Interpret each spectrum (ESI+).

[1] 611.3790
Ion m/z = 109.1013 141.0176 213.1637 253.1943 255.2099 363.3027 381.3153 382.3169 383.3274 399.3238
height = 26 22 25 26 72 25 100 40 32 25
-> The ion is C33H55O10+. (p = 0.99). Retention 5.6 min.
Annotated peaks: 109.1013 = C8H13+ | 141.0176 = C6H5O4+ | 213.1637 = C16H21+ | 253.1943 = C19H25+ | 255.2099 = C19H27+ | 381.3153 = C27H41O+ | 399.3238 = C27H43O2+

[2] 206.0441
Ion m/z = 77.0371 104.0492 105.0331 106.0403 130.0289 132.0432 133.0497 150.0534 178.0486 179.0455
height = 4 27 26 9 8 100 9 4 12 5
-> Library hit: xanthurenic acid; C10H7NO4; [M+H]+; O=C(O)c1cc(O)c2cccc(O)c2n1. Retention 2.6 min.
Annotated peaks: 104.0492 = C7H6N+ | 105.0331 = C7H5O+ | 132.0432 = C8H6NO+ | 178.0486 = C9H8NO3+

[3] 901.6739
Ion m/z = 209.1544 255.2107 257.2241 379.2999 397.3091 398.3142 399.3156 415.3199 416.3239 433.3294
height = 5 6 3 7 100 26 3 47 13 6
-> The ion is C54H93O10+. (p = 0.98). Retention 5.5 min.
Annotated peaks: 255.2107 = C19H27+ | 379.2999 = C27H39O+ | 397.3091 = C27H41O2+ | 415.3199 = C27H43O3+ | 433.3294 = C27H45O4+

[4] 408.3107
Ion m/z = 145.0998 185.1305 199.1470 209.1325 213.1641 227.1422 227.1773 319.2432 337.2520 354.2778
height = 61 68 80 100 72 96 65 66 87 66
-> The ion is C24H42NO4+. Class: Steroids and steroid derivatives. (p = 0.99). Retention 5.0 min.
Annotated peaks: 145.0998 = C11H13+ | 199.1470 = C15H19+ | 209.1325 = C16H17+ | 213.1641 = C16H21+ | 337.2520 = C24H33O+ | 354.2778 = C24H36NO+

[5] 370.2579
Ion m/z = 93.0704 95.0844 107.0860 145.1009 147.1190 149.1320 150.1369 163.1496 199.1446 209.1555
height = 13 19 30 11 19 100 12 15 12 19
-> The ion is C20H36NO5+. (p = 0.92). Retention 5.1 min.
Annotated peaks: 93.0704 = C7H9+ | 95.0844 = C7H11+ | 107.0860 = C8H11+ | 145.1009 = C11H13+ | 149.1320 = C11H17+

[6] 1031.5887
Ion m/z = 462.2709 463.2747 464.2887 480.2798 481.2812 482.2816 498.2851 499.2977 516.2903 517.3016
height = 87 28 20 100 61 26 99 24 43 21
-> The ion is C52H91N2O14S2+. (p = 1.00). Retention 5.2 min.

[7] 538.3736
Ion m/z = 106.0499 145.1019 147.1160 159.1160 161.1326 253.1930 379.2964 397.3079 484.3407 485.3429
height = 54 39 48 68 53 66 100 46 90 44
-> Best formula C30H51NO7 as [M+H]+; not identified further. Retention 5.1 min.
Annotated peaks: 106.0499 = C3H8NO3+ | 147.1160 = C11H15+ | 159.1160 = C12H15+ | 161.1326 = C12H17+ | 253.1930 = C19H25+ | 379.2964 = C27H39O+ | 397.3079 = C27H41O2+ | 484.3407 = C30H46NO4+

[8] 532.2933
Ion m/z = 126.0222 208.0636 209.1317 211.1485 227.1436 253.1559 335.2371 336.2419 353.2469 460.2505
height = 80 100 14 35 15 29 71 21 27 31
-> Ion C26H46NO8S+, likely [M+H]+ of C26H45NO8S; structure open. Class: Steroids and steroid derivatives. (p = 0.94). Retention 3.6 min.
Annotated peaks: 126.0222 = C2H8NO3S+ | 208.0636 = C7H14NO4S+ | 209.1317 = C16H17+ | 211.1485 = C16H19+ | 335.2371 = C24H31O+ | 353.2469 = C24H33O2+ | 460.2505 = C26H38NO4S+
Ranked candidates for C26H45NO8S [M+H]+: 4% CC(CCC(=O)NCCS(=O)(=O)O)C1CCC2(O)C3C(O)CC4CC(O)CC(O)C4(C)C3CCC12C | 3% CC(CCC(=O)NCCS(=O)(=O)O)C1CCC2C3C(O)C(O)C4CC(O)CCC4(C)C3CC(O)C12C (in silico) | 3% CC(CCC(=O)NCCS(=O)(=O)O)C1C(O)CC2C3C(O)C(O)C4CC(O)CCC4(C)C3CCC21C (in silico) | 90% none of these

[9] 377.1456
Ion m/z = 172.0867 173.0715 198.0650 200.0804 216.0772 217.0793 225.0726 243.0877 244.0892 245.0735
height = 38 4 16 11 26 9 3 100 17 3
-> Level 3: C17H20N4O6 | [M+H]+ | Riboflavin or isomer | Cc1cc2nc3c(O)nc(=O)nc-3n(CC(O)C(O)C(O)CO)c2cc1C. Retention 3.2 min.
Annotated peaks: 172.0867 = C10H10N3+ | 198.0650 = C11H8N3O+ | 200.0804 = C11H10N3O+ | 243.0877 = C12H11N4O2+

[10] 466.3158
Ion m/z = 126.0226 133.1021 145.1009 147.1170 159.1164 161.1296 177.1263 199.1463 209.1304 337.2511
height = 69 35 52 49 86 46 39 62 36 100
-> [M+H]+ of C26H43NO6: glycohyocholic acid, CC(CCC(=O)NCC(=O)O)C1CCC2C3C(O)C(O)C4CC(O)CCC4(C)C3CCC12C, or an isomer much like it. (p = 0.92). Retention 4.7 min.
Annotated peaks: 145.1009 = C11H13+ | 147.1170 = C11H15+ | 159.1164 = C12H15+ | 177.1263 = C12H17O+ | 337.2511 = C24H33O+
Ranked candidates for C26H43NO6 [M+H]+: 23% glycohyocholic acid, CC(CCC(=O)NCC(=O)O)C1CCC2C3C(O)C(O)C4CC(O)CCC4(C)C3CCC12C | 10% CC(CCC(=O)NCC(=O)O)C1CCC2C3CC(O)C4CC(O)CCC4(C)C3CC(O)C12C | 5% CC(CCC(=O)NCC(=O)O)C1CCC2C3(O)CCC4CC(O)CCC4(C)C3CC(O)C12C | 4% CC12CCC3C(CCC4CCC(O)C(O)C43C)C1CCC2C(CO)CCC(=O)NCC(=O)O | 4% CC(CCC(=O)NCC(=O)O)C1CCC2C3CC(O)C4(O)CC(O)CCC4(C)C3CCC12C | 54% none of these

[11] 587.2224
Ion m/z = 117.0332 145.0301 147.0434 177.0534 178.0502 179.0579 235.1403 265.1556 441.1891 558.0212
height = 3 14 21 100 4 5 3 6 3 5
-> Ion C29H35N2O11+, likely [M+H]+ of C29H34N2O11; structure open. (p = 0.91). Retention 3.5 min.
Annotated peaks: 147.0434 = C9H7O2+ | 177.0534 = C10H9O3+

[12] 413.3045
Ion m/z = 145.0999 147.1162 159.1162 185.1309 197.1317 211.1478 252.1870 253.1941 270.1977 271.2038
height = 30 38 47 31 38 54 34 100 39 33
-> The ion is C27H41O3+. May be an in-source fragment. (p = 0.99). Retention 5.3 min.
Annotated peaks: 145.0999 = C11H13+ | 147.1162 = C11H15+ | 159.1162 = C12H15+ | 185.1309 = C14H17+ | 197.1317 = C15H17+ | 211.1478 = C16H19+ | 252.1870 = C19H24+• | 253.1941 = C19H25+ | 270.1977 = C19H26O+• | 271.2038 = C19H27O+

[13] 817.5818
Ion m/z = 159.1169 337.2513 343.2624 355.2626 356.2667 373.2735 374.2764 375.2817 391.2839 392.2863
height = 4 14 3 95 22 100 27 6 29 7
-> The ion is C48H81O10+. Class: Steroids and steroid derivatives. (p = 1.00). Retention 5.2 min.
Annotated peaks: 337.2513 = C24H33O+ | 355.2626 = C24H35O2+ | 373.2735 = C24H37O3+ | 391.2839 = C24H39O4+
Ranked candidates for C24H40O5 [2M+H]+: 30% cholic acid, CC(CCC(=O)O)C1CCC2C3C(O)CC4CC(O)CCC4(C)C3CC(O)C12C | 70% none of these

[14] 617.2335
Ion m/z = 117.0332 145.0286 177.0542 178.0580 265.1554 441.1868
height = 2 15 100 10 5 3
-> The ion is C30H37N2O12+. (p = 0.99). Retention 3.5 min.
Annotated peaks: 145.0286 = C9H5O2+ | 177.0542 = C10H9O3+

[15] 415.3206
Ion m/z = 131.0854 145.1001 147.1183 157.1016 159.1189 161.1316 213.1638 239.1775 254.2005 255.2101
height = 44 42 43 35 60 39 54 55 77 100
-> Ion C27H43O3+, likely [M+H-2H2O]+ of C27H46O5; structure open. (p = 0.91). Retention 5.5 min.
Annotated peaks: 131.0854 = C10H11+ | 145.1001 = C11H13+ | 157.1016 = C12H13+ | 161.1316 = C12H17+ | 213.1638 = C16H21+ | 239.1775 = C18H23+ | 255.2101 = C19H27+
Ranked candidates for C27H46O5 [M+H-2H2O]+: 40% CC(CCCC(C)C1C(O)CC2C3C(O)CC4CC(O)CCC4(C)C3CCC21C)C(=O)O | 11% trihydroxycholestanoic acid, CC(CCCC(C)C1CCC2C3C(O)CC4CC(O)CCC4(C)C3CC(O)C12C)C(=O)O | 5% CC(CCCC(C)C1CC(O)C2C3C(O)CC4CC(O)CCC4(C)C3CCC12C)C(=O)O | 3% 1beta,3alpha,7alpha-trihydroxy-5beta-cholestan-26-oic acid, CC(CCCC(C)C1CCC2C3C(O)CC4CC(O)CC(O)C4(C)C3CCC12C)C(=O)O | 41% none of these

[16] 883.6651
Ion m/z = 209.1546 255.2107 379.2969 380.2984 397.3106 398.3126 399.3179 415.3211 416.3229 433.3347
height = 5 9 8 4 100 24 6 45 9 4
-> The ion is C54H91O9+. Another ion of the same compound would help confirm this. (p = 0.94). Retention 5.5 min.
Annotated peaks: 255.2107 = C19H27+ | 379.2969 = C27H39O+ | 397.3106 = C27H41O2+ | 415.3211 = C27H43O3+

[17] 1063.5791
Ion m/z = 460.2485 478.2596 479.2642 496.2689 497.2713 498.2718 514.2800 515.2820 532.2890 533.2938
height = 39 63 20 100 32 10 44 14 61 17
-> The ion is C52H91N2O16S2+. (p = 0.94). Retention 3.6 min.

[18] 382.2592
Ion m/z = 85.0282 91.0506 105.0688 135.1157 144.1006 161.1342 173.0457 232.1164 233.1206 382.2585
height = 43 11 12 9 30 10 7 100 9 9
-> acylcarnitine; CAR 14:3;O; C21H35NO5; [M+H]+. Retention 5.3 min.
Annotated peaks: 85.0282 = C4H5O2+ | 105.0688 = C8H9+ | 135.1157 = C10H15+ | 144.1006 = C7H14NO2+ | 232.1164 = C10H18NO5+ | 382.2585 = precursor

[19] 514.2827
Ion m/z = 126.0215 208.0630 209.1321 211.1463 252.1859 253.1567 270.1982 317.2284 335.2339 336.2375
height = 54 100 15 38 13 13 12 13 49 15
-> The ion is C26H44NO7S+. (p = 1.00). Retention 3.6 min.
Annotated peaks: 126.0215 = C2H8NO3S+ | 208.0630 = C7H14NO4S+ | 209.1321 = C16H17+ | 252.1859 = C19H24+• | 253.1567 = C18H21O+ | 270.1982 = C19H26O+• | 317.2284 = C21H33S+

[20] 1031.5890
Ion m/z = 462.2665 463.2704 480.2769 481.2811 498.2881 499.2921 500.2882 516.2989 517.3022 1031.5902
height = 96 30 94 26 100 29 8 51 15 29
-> The ion is C52H91N2O14S2+. Class: Steroids and steroid derivatives. (p = 1.00). Retention 4.1 min.
Annotated peaks: 500.2882 = C22H46NO9S+ | 1031.5902 = precursor

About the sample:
Sample origin: Mus musculus
Instrument: maXis
Extract: methanol-water (7:3)
Health: healthy
Material: gall bladder
Treatment: vehicle gavage
Method: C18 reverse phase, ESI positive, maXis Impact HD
Background: antibiotic treated (ampicillin, vancomycin, neomycin, metronidazole)
Title: Antibiotic Mice All Tissue
